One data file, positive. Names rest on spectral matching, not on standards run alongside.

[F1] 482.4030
(57.070, 18)(C4H9+)  (71.085, 42)(C5H11+)  (85.101, 22)(C6H13+)  (89.059, 86)
(113.132, 15)(C8H17+)  (117.090, 15)(C6H13O2+)  (133.085, 100)  (177.111, 27)
(182.840, 19)  (226.178, 25)(C13H24NO2+)  (257.210, 58)(C15H29O3+)  (283.174, 27)(C12H27O7+)
(300.217, 22)  (480.001, 15)
Interpretation: The ion is C25H56NO7+. Likely class: Organooxygen compounds. Confidence 0.99. Elutes at 654 s.

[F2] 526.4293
(57.068, 3)  (57.071, 5)(C4H9+)  (71.086, 17)(C5H11+)  (73.064, 3)
(83.086, 2)  (85.101, 18)(C6H13+)  (87.044, 4)  (89.059, 86)
(97.101, 3)  (99.116, 4)  (107.070, 7)(C4H11O3+)  (111.116, 3)
(113.132, 4)  (117.090, 5)(C6H13O2+)  (127.148, 2)  (130.086, 5)
(131.070, 2)  (133.085, 100)  (151.096, 3)  (163.075, 6)(C10H11O2+)
(177.111, 26)  (183.210, 4)  (191.070, 6)  (195.122, 2)
(221.137, 2)  (239.148, 5)(C10H23O6+)  (283.174, 4)(C12H27O7+)  (327.200, 11)(C14H31O8+)
Interpretation: Ion C27H60NO8+, likely [M+NH4]+ of C27H56O8; structure open. Likely class: Organooxygen compounds. Confidence 0.95. Elutes at 660 s.
Possible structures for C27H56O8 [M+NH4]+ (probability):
- 19% CCCCCCCCCCCCCOCCOCCOCCOCCOCCOCCOCCO
- 10% CCCCCCCCCCCC(C)OCCOCCOCCOCCOCCOCCOCCO (in silico)
- 71% not listed

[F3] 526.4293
(57.070, 5)(C4H9+)  (71.085, 18)(C5H11+)  (73.064, 3)  (85.101, 15)(C6H13+)
(87.044, 5)(C4H7O2+)  (89.059, 100)  (91.074, 2)  (97.101, 4)
(99.116, 3)  (107.070, 8)(C4H11O3+)  (113.132, 3)  (117.090, 6)(C6H13O2+)
(130.086, 7)  (133.085, 88)  (149.117, 2)  (151.096, 2)
(177.111, 20)  (183.210, 2)  (195.122, 2)  (221.138, 3)
(239.150, 4)  (271.264, 3)  (283.176, 5)  (315.292, 2)
(327.201, 7)(C14H31O8+)
Interpretation: Ion C27H60NO8+, likely [M+NH4]+ of C27H56O8; structure open. Confidence 0.95. Elutes at 682 s.
Possible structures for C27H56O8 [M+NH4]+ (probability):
- 51% CCCCCCCCCCCCCOCCOCCOCCOCCOCCOCCOCCO
- 4% CC(C)CCCCCCCCCCOCCOCCOCCOCCOCCOCCOCCO
- 45% not listed

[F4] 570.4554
(57.070, 8)(C4H9+)  (69.070, 2)  (71.085, 20)(C5H11+)  (73.064, 3)
(83.085, 3)  (85.101, 17)(C6H13+)  (87.044, 6)(C4H7O2+)  (89.059, 100)(C4H9O2+)
(90.063, 4)  (97.101, 3)  (99.116, 4)(C7H15+)  (107.070, 8)(C4H11O3+)
(111.116, 3)  (117.090, 7)(C6H13O2+)  (130.085, 6)  (133.085, 96)(C6H13O3+)
(134.089, 6)  (149.117, 2)  (177.111, 24)(C8H17O4+)  (183.211, 2)
(271.264, 3)  (327.205, 2)  (371.231, 2)
Interpretation: The ion is C29H64NO9+. Confidence 1.00. Elutes at 683 s.

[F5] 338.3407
(69.070, 11)  (71.085, 8)  (81.069, 13)(C6H9+)  (83.085, 25)(C6H11+)
(95.085, 19)(C7H11+)  (97.101, 31)(C7H13+)  (100.075, 12)(C5H10NO+)  (109.101, 15)(C8H13+)
(111.080, 10)(C7H11O+)  (111.116, 21)(C8H15+)  (114.091, 21)(C6H12NO+)  (121.101, 13)(C9H13+)
(123.116, 11)(C9H15+)  (125.096, 9)(C8H13O+)  (125.132, 9)(C9H17+)  (128.107, 18)(C7H14NO+)
(135.116, 21)(C10H15+)  (139.111, 9)(C9H15O+)  (142.122, 12)(C8H16NO+)  (149.132, 20)(C11H17+)
(156.138, 10)(C9H18NO+)  (163.148, 12)(C12H19+)  (170.153, 8)(C10H20NO+)  (303.304, 42)(C22H39+)
(304.307, 11)  (321.314, 37)(C22H41O+)  (322.318, 9)  (338.341, 100)(C22H44NO+ precursor)
Interpretation: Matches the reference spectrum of FA 22:1 amide: C22H43NO, ion [M+H]+. Elutes at 688 s.

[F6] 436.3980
(57.070, 7)(C4H9+)  (71.085, 16)(C5H11+)  (73.064, 4)  (85.101, 15)(C6H13+)
(86.104, 4)  (87.043, 3)  (89.059, 100)  (90.063, 9)
(97.100, 4)(C7H13+)  (99.116, 3)  (107.070, 9)(C4H11O3+)  (117.089, 2)
(130.086, 8)  (133.085, 64)  (134.088, 13)  (151.096, 10)(C6H15O4+)
(177.112, 10)  (195.122, 33)(C8H19O5+)  (239.147, 3)  (240.150, 3)
(391.343, 9)
Interpretation: Ion C24H54NO5+, likely [M+NH4]+ of C24H50O5; structure open. Confidence 0.98. Elutes at 698 s.
Possible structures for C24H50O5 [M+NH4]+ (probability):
- 52% 2-[2-[2-(2-hexadecoxyethoxy)ethoxy]ethoxy]ethanol, CCCCCCCCCCCCCCCCOCCOCCOCCOCCO
- 48% not listed

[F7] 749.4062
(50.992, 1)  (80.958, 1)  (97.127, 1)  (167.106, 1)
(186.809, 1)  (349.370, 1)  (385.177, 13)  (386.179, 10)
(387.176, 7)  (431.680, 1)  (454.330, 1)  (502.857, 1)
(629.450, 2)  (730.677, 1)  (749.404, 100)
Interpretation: No annotation. Elutes at 714 s.

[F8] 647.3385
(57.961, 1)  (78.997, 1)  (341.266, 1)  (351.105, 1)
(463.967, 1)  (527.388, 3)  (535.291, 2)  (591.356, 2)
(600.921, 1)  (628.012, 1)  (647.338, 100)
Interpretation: No confident match or formula. Elutes at 714 s.

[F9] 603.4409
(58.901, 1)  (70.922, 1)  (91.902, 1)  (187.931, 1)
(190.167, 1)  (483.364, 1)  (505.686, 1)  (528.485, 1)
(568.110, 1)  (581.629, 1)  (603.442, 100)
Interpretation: Unknown. Elutes at 719 s.

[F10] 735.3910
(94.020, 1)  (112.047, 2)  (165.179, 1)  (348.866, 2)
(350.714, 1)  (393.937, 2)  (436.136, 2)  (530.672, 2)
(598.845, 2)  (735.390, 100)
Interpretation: Unassigned. Elutes at 722 s.

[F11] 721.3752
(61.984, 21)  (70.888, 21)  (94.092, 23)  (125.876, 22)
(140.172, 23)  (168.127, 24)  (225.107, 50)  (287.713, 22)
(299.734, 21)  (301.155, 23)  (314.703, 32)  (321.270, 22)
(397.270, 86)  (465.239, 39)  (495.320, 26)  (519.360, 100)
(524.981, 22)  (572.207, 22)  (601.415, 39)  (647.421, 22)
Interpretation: Not annotated. Elutes at 724 s.

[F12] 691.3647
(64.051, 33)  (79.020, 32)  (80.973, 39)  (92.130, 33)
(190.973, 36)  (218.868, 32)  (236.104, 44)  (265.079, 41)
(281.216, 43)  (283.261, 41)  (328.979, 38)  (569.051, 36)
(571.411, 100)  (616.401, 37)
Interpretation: Unassigned. Elutes at 725 s.

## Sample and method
Source given for the study: environmental samples
Mass spectrometer: LTQ Orbitrap Elite
Latitude and longitude as deposited: 32.54 N, 117.12 W
Material: aerosol
Method: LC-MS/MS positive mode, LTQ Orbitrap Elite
Site: Border Field
Setting: coastal air
Title: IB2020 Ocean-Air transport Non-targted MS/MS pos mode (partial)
